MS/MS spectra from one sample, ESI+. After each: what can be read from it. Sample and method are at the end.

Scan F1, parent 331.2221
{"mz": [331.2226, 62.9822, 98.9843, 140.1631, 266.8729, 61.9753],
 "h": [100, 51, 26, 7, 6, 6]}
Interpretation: No annotation. RT = 701 s

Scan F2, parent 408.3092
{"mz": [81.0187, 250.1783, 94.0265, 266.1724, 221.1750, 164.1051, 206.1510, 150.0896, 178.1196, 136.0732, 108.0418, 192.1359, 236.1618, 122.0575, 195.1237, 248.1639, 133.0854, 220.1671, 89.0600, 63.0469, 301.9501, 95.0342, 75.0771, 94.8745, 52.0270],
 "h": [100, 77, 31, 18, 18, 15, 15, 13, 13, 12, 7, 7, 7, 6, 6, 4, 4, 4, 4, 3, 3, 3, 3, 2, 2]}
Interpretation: Unassigned. RT = 721 s

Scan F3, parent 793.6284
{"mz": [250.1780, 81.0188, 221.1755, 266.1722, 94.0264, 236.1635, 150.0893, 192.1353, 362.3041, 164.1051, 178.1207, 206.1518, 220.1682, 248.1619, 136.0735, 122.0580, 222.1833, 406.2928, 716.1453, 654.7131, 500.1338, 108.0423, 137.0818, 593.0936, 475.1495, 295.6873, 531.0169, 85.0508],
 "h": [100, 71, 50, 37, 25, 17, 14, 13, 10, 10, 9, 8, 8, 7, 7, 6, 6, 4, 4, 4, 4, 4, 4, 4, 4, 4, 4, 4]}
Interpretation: Not annotated. RT = 723 s

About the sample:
Species: Bacteroides thetaiotaomicron
Acquired on: Q Exactive
Preparation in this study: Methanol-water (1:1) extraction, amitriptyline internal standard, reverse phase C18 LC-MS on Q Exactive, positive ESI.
Setting: anaerobic
Strain: VPI-5482
Medium: diluted BHI
Treatment: reference chemical mix
Dose: 20 uL
Method: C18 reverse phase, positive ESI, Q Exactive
Time: 6 h
Material: culture supernatant
Extract: methanol-water (1:1)
Dataset: Bacteroides thetaiotaomicron
Keywords: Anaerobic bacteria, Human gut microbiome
